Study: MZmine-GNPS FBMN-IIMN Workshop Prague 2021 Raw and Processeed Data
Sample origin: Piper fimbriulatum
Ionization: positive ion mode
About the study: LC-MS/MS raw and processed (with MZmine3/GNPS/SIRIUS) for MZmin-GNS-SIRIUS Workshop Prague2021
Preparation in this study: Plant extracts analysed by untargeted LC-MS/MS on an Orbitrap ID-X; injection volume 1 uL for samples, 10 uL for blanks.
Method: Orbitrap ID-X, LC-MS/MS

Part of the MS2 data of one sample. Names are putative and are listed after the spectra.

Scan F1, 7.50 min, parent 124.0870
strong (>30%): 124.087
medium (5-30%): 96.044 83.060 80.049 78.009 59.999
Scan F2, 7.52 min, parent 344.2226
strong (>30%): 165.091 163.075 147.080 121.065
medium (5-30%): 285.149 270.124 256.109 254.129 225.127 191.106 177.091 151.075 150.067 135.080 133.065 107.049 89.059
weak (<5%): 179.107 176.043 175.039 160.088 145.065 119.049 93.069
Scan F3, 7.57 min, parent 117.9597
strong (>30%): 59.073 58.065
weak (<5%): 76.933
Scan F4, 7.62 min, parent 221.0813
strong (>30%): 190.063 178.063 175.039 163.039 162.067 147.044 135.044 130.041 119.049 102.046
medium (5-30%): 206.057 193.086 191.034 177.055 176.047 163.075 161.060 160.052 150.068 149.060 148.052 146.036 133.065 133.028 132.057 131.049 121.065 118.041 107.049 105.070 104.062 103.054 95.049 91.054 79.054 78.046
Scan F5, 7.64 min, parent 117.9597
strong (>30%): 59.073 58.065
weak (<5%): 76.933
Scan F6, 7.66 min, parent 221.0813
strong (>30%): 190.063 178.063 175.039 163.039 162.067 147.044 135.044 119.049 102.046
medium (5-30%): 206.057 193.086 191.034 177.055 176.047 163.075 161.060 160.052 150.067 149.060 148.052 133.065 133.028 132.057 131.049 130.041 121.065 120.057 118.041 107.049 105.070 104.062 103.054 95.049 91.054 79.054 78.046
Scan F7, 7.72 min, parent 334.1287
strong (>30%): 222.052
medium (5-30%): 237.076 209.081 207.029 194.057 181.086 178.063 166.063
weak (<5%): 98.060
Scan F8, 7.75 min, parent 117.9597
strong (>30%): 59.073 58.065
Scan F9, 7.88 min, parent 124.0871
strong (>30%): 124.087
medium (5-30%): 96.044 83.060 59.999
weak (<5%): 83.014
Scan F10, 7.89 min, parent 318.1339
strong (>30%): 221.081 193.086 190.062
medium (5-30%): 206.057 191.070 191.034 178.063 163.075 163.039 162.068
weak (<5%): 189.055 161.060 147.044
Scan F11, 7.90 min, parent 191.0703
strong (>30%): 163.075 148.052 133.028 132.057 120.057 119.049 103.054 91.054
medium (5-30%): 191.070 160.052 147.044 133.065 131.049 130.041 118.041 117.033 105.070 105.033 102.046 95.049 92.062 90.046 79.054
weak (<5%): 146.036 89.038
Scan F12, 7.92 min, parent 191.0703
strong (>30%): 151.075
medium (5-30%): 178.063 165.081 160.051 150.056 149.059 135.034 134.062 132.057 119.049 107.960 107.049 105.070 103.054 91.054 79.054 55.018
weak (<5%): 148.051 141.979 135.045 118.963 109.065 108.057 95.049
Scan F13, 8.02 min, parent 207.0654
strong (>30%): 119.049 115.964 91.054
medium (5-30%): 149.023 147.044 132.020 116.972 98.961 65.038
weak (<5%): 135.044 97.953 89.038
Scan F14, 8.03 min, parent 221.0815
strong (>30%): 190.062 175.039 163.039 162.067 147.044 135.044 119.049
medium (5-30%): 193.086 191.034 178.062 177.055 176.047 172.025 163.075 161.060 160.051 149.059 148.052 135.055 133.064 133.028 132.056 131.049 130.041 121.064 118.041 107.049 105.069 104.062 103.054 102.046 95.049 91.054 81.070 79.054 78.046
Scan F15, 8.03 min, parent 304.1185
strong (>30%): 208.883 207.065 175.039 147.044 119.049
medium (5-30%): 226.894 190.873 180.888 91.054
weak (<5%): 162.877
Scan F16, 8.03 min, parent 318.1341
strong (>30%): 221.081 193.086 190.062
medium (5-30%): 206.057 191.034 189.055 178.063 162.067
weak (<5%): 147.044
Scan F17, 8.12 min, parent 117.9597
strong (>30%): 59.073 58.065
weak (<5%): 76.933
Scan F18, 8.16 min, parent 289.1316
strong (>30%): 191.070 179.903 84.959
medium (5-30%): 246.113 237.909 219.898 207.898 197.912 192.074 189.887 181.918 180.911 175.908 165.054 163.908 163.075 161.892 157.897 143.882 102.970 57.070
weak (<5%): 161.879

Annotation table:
F1 (124.0870): Ion formula C6H10N3+; adduct and structure open.
Assigned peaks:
80.049 C5H6N+
83.060 C4H7N2+
124.087 C6H10N3+ precursor
F2 (344.2226): Best ion formula, uncertain: C21H30NO3+. (p = 0.64).
Assigned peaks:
93.069 C7H9+
107.049 C7H7O+
119.049 C8H7O+
121.065 C8H9O+
133.065 C9H9O+
135.080 C9H11O+
145.065 C10H9O+
147.080 C10H11O+
151.075 C9H11O2+
163.075 C10H11O2+
165.091 C10H13O2+
175.039 C10H7O3+
177.091 C11H13O2+
179.107 C11H15O2+
191.106 C12H15O2+
225.127 C16H17O+
256.109 C16H16O3+•
285.149 C18H21O3+
F3 (117.9597): Not annotated.
F4 (221.0813): Ion formula C12H13O4+; adduct and structure open. Class: Cinnamic acids and derivatives. (p = 1.00).
Assigned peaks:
78.046 C6H6+•
79.054 C6H7+
91.054 C7H7+
95.049 C6H7O+
102.046 C8H6+•
103.054 C8H7+
104.062 C8H8+•
105.070 C8H9+
107.049 C7H7O+
118.041 C8H6O+•
119.049 C8H7O+
121.065 C8H9O+
130.041 C9H6O+•
131.049 C9H7O+
132.057 C9H8O+•
133.028 C8H5O2+
133.065 C9H9O+
135.044 C8H7O2+
147.044 C9H7O2+
148.052 C9H8O2+•
149.060 C9H9O2+
160.052 C10H8O2+•
161.060 C10H9O2+
162.067 C10H10O2+•
163.039 C9H7O3+
163.075 C10H11O2+
175.039 C10H7O3+
177.055 C10H9O3+
178.063 C10H10O3+•
190.063 C11H10O3+•
191.034 C10H7O4+
193.086 C11H13O3+
F5 (117.9597): Unknown.
F6 (221.0813): Ion formula C12H13O4+; adduct and structure open. Class: Cinnamic acids and derivatives.
Assigned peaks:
79.054 C6H7+
91.054 C7H7+
95.049 C6H7O+
102.046 C8H6+•
103.054 C8H7+
104.062 C8H8+•
105.070 C8H9+
107.049 C7H7O+
118.041 C8H6O+•
119.049 C8H7O+
121.065 C8H9O+
130.041 C9H6O+•
131.049 C9H7O+
132.057 C9H8O+•
133.028 C8H5O2+
133.065 C9H9O+
135.044 C8H7O2+
147.044 C9H7O2+
148.052 C9H8O2+•
149.060 C9H9O2+
160.052 C10H8O2+•
161.060 C10H9O2+
162.067 C10H10O2+•
163.039 C9H7O3+
163.075 C10H11O2+
175.039 C10H7O3+
177.055 C10H9O3+
178.063 C10H10O3+•
190.063 C11H10O3+•
191.034 C10H7O4+
193.086 C11H13O3+
F7 (334.1287): Ion formula C17H20NO6+; adduct and structure open. (p = 0.98).
Assigned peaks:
98.060 C5H8NO+
178.063 C10H10O3+•
181.086 C10H13O3+
207.029 C10H7O5+
209.081 C11H13O4+
222.052 C11H10O5+•
237.076 C12H13O5+
F8 (117.9597): Unknown.
F9 (124.0871): Ion formula C6H10N3+; adduct and structure open. (p = 0.97).
Assigned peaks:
83.060 C4H7N2+
124.087 C6H10N3+ precursor
F10 (318.1339): C17H19NO5, seen as [M+H]+. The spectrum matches Piperlongumine, COc1cc(C=CC(=O)N2CCC=CC2=O)cc(OC)c1OC (MSI level 2).
Assigned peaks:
147.044 C9H7O2+ coumaroyl acylium
161.060 C10H9O2+
162.068 C10H10O2+•
163.039 C9H7O3+ caffeoyl acylium
163.075 C10H11O2+
189.055 C11H9O3+
190.062 C11H10O3+•
191.034 C10H7O4+
191.070 C11H11O3+
193.086 C11H13O3+
206.057 C11H10O4+•
221.081 C12H13O4+
F11 (191.0703): Ion formula C11H11O3+; adduct and structure open. Class: Cinnamic acids and derivatives.
Assigned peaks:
79.054 C6H7+
89.038 C7H5+
91.054 C7H7+
92.062 C7H8+•
95.049 C6H7O+
102.046 C8H6+•
103.054 C8H7+
105.033 C7H5O+
105.070 C8H9+
117.033 C8H5O+
118.041 C8H6O+•
119.049 C8H7O+
120.057 C8H8O+•
131.049 C9H7O+
132.057 C9H8O+•
133.028 C8H5O2+
133.065 C9H9O+
147.044 C9H7O2+
148.052 C9H8O2+•
160.052 C10H8O2+•
163.075 C10H11O2+
191.070 C11H11O3+ precursor
F12 (191.0703): Ion formula C11H11O3+; adduct and structure open.
Assigned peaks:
55.018 C3H3O+
79.054 C6H7+
91.054 C7H7+
95.049 C6H7O+
103.054 C8H7+
105.070 C8H9+
107.049 C7H7O+
109.065 C7H9O+
119.049 C8H7O+
132.057 C9H8O+•
135.045 C8H7O2+
149.059 C9H9O2+
F13 (207.0654): Ion formula C11H11O4+; adduct and structure open. (p = 1.00) May be an in-source fragment of F15.
Assigned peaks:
65.038 C5H5+
89.038 C7H5+
91.054 C7H7+
119.049 C8H7O+
135.044 C8H7O2+
147.044 C9H7O2+
149.023 C8H5O3+
F14 (221.0815): Ion formula C12H13O4+; adduct and structure open. Class: Cinnamic acids and derivatives. May be an in-source fragment. Co-elutes with F16, which gives this ion as a fragment: possibly formed in the source.
Assigned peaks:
79.054 C6H7+
81.070 C6H9+
91.054 C7H7+
95.049 C6H7O+
102.046 C8H6+•
103.054 C8H7+
104.062 C8H8+•
105.069 C8H9+
107.049 C7H7O+
118.041 C8H6O+•
119.049 C8H7O+
121.064 C8H9O+
130.041 C9H6O+•
131.049 C9H7O+
132.056 C9H8O+•
133.028 C8H5O2+
133.064 C9H9O+
135.044 C8H7O2+
147.044 C9H7O2+
148.052 C9H8O2+•
149.059 C9H9O2+
160.051 C10H8O2+•
161.060 C10H9O2+
162.067 C10H10O2+•
163.039 C9H7O3+
163.075 C10H11O2+
175.039 C10H7O3+
176.047 C10H8O3+•
177.055 C10H9O3+
178.062 C10H10O3+•
190.062 C11H10O3+•
191.034 C10H7O4+
193.086 C11H13O3+
F15 (304.1185): Ion formula C16H18NO5+; adduct and structure open. Class: Cinnamic acids and derivatives. (p = 1.00).
Assigned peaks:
91.054 C7H7+
119.049 C8H7O+
147.044 C9H7O2+
175.039 C10H7O3+
207.065 C11H11O4+
F16 (318.1341): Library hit: Piperlongumine; C17H19NO5; [M+H]+; COc1cc(C=CC(=O)N2CCC=CC2=O)cc(OC)c1OC.
Assigned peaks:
147.044 C9H7O2+ coumaroyl acylium
162.067 C10H10O2+•
178.063 C10H10O3+•
189.055 C11H9O3+
190.062 C11H10O3+•
191.034 C10H7O4+
193.086 C11H13O3+
206.057 C11H10O4+•
221.081 C12H13O4+
F17 (117.9597): Unknown.
F18 (289.1316): No confident match or formula.
